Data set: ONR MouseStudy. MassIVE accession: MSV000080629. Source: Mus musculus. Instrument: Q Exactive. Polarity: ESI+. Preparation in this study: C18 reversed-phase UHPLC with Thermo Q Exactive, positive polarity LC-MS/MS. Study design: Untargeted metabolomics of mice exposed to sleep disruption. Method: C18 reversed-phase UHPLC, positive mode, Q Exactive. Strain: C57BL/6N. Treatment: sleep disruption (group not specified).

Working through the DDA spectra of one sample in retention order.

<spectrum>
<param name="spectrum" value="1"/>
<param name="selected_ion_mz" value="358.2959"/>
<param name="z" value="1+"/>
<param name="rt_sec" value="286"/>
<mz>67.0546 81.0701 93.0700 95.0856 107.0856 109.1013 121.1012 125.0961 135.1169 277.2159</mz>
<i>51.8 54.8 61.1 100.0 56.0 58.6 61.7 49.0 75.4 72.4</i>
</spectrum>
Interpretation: Level 3: related to the [M+NH4]+ ion of 14-hydroxy-14-(hydroxymethyl)-5,9-dimethyltetracyclo[11.2.1.0,.0,]hexadecane-5-carboxylic acid, CC1(C(=O)O)CCCC2(C)C3CCC4CC3(CCC12)CC4(O)CO, with +H4 (+4.0313 Da). 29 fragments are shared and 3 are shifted. So [M+NH4]+ of C20H36O4. Treat the relationship as a lead only.
Fragment ions: 67.0546: C5H7+ | 81.0701: C6H9+ | 93.0700: C7H9+ | 95.0856: C7H11+ | 107.0856: C8H11+ | 109.1013: C8H13+ | 121.1012: C9H13+ | 125.0961: C8H13O+ | 135.1169: C10H15+

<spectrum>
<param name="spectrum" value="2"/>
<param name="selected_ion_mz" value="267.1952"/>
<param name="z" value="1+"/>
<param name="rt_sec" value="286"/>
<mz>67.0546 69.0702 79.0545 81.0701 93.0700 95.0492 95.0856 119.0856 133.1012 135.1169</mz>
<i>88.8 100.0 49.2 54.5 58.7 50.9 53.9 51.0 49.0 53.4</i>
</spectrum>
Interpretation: Composition C16H27O3+; not identified further. Estimated probability 1.00.
Fragment ions: 67.0546: C5H7+ | 69.0702: C5H9+ | 79.0545: C6H7+ | 81.0701: C6H9+ | 93.0700: C7H9+ | 95.0492: C6H7O+ | 95.0856: C7H11+ | 119.0856: C9H11+ | 133.1012: C10H13+ | 135.1169: C10H15+

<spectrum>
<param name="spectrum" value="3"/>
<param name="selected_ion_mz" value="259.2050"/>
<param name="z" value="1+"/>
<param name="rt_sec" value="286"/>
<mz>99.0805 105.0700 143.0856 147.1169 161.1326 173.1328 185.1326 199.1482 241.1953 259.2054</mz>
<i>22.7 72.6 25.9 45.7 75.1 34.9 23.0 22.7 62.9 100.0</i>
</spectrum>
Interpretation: Composition C18H27O+; not identified further. Estimated probability 1.00.
Fragment ions: 99.0805: C6H11O+ | 105.0700: C8H9+ | 143.0856: C11H11+ | 147.1169: C11H15+ | 161.1326: C12H17+ loss of C6H10O | 173.1328: C13H17+ loss of C5H10O | 185.1326: C14H17+ loss of C4H10O | 199.1482: C15H19+ loss of C3H8O | 241.1953: C18H25+ loss of H2O | 259.2054: C18H27O+ precursor

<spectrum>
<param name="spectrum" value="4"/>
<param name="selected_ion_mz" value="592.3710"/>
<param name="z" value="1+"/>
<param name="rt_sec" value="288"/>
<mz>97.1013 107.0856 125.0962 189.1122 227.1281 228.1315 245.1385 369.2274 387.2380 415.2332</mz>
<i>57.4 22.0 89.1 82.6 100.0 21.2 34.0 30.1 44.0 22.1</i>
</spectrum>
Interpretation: Likely formula C29H50O11 ([M+NH4]+, ion C29H54NO11+). Estimated probability 0.99.
Fragment ions: 97.1013: C7H13+ | 107.0856: C8H11+ | 125.0962: C8H13O+ | 189.1122: C9H17O4+ | 227.1281: C12H19O4+ | 245.1385: C12H21O5+ | 369.2274: C20H33O6+ | 387.2380: C20H35O7+ | 415.2332: C21H35O8+

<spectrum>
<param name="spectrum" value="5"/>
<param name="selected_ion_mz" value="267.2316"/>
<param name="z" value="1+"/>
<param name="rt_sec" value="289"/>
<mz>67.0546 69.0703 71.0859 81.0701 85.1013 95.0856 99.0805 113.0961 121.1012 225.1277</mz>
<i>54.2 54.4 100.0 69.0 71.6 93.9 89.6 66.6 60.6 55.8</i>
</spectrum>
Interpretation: Composition C17H31O2+; not identified further. Estimated probability 0.99.
Fragment ions: 67.0546: C5H7+ | 69.0703: C5H9+ | 71.0859: C5H11+ | 81.0701: C6H9+ | 85.1013: C6H13+ | 95.0856: C7H11+ | 99.0805: C6H11O+ | 113.0961: C7H13O+ | 121.1012: C9H13+

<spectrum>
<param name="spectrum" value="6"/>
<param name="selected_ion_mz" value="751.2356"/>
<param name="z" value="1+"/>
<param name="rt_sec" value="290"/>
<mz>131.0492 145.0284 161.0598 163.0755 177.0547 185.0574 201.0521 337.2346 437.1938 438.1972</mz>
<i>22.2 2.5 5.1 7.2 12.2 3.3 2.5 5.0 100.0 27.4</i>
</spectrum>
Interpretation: Likely formula C40H40O13 ([M+Na]+, ion C40H40NaO13+). This ion alone may not settle the call. Estimated probability 0.91.
Fragment ions: 131.0492: C9H7O+ | 161.0598: C10H9O2+ | 163.0755: C10H11O2+ | 177.0547: C10H9O3+

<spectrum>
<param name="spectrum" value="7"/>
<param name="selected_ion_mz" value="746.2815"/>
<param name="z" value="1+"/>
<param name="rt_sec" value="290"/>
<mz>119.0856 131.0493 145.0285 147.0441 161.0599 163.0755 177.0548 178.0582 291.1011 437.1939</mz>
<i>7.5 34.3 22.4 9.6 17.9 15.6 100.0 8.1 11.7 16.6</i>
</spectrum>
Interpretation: Likely formula C40H40O13 ([M+NH4]+, ion C40H44NO13+). Estimated probability 0.97.
Candidates for C40H40O13 [M+NH4]+, with the chance of each: 0.22 COc1cc(C=CC(=O)OCC=Cc2ccc(OC(COC(=O)C=Cc3ccc(O)c(OC)c3)C(O)c3ccc(O)c(OC)c3)c(OC)c2)ccc1O (in silico) | 0.78 other
Fragment ions: 119.0856: C9H11+ | 131.0493: C9H7O+ | 145.0285: C9H5O2+ | 147.0441: C9H7O2+ | 161.0599: C10H9O2+ | 163.0755: C10H11O2+ | 177.0548: C10H9O3+ | 291.1011: C19H15O3+ | 437.1939: C26H29O6+

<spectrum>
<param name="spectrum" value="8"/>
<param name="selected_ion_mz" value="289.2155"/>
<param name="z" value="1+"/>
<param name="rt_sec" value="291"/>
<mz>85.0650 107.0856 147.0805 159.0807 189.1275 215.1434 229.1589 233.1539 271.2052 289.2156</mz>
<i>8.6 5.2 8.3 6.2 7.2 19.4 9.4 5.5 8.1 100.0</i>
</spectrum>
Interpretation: Composition C19H29O2+; not identified further. Estimated probability 1.00.
Fragment ions: 85.0650: C5H9O+ | 107.0856: C8H11+ | 147.0805: C10H11O+ | 159.0807: C11H11O+ | 189.1275: C13H17O+ | 215.1434: C15H19O+ loss of C4H10O | 229.1589: C16H21O+ loss of C3H8O | 233.1539: C15H21O2+ loss of C4H8 | 271.2052: C19H27O+ loss of H2O | 289.2156: C19H29O2+ precursor

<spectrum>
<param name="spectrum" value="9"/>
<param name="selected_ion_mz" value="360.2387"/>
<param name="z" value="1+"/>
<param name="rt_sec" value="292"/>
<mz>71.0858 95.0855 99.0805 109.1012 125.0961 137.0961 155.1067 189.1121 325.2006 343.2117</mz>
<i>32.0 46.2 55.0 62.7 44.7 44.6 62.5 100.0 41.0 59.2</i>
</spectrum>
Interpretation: Likely formula C18H30O6 ([M+NH4]+, ion C18H34NO6+). Estimated probability 0.93.
Fragment ions: 71.0858: C5H11+ | 95.0855: C7H11+ | 99.0805: C6H11O+ | 109.1012: C8H13+ | 125.0961: C8H13O+ | 137.0961: C9H13O+ | 155.1067: C9H15O2+ | 189.1121: C9H17O4+ | 325.2006: C18H29O5+ loss of H2O + NH3 | 343.2117: C18H31O6+ loss of NH3

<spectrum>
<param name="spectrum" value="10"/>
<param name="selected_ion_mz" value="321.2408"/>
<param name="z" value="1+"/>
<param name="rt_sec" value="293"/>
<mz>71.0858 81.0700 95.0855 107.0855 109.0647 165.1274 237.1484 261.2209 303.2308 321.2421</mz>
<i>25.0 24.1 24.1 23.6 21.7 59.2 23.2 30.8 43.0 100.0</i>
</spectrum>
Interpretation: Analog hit: 8-hydroxy-8-(3-octyloxiran-2-yl)octanoic acid | CCCCCCCCC1OC1C(O)CCCCCCC(=O)O | [M+H-2H2O]+ | delta +42.0106 | +C2H2O. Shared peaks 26, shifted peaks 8. That gives C20H33O3+. The link is tentative.
Fragment ions: 71.0858: C5H11+ | 81.0700: C6H9+ | 95.0855: C7H11+ | 107.0855: C8H11+ | 109.0647: C7H9O+ | 165.1274: C11H17O+ | 237.1484: C14H21O3+ loss of C6H12 | 261.2209: C18H29O+ loss of C2H4O2 | 303.2308: C20H31O2+ loss of H2O | 321.2421: C20H33O3+ precursor

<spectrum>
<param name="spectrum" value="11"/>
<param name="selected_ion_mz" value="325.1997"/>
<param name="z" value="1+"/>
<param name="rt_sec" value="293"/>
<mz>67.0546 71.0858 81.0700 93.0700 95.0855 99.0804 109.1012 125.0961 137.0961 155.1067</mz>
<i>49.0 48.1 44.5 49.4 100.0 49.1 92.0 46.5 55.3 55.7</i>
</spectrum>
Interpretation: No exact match. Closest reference: FA 18:3;O2 ([M+H-H2O]+ 293.2111), shifted by +31.9898 (+O2). 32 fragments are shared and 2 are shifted. Ion formula C18H29O5+. The scaffold is a hypothesis. May be an in-source fragment of 9.
Fragment ions: 67.0546: C5H7+ | 81.0700: C6H9+ | 93.0700: C7H9+ | 95.0855: C7H11+ | 109.1012: C8H13+ | 125.0961: C8H13O+ | 137.0961: C9H13O+ | 155.1067: C9H15O2+

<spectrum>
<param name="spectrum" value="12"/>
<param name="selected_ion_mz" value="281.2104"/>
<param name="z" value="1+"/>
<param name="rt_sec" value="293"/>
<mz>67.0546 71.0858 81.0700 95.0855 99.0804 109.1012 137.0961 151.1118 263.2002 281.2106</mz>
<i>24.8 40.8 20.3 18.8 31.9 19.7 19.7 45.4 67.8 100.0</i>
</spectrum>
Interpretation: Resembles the [M+H-2H2O]+ spectrum of FA 18:2;O3 (m/z 293.2111); the precursor differs by -C. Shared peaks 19, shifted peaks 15. Ion formula C17H29O3+. The formula is firmer than the structure.
Fragment ions: 67.0546: C5H7+ | 71.0858: C5H11+ | 81.0700: C6H9+ | 95.0855: C7H11+ | 109.1012: C8H13+ | 137.0961: C9H13O+ | 151.1118: C10H15O+ | 263.2002: C17H27O2+ loss of H2O | 281.2106: C17H29O3+ precursor
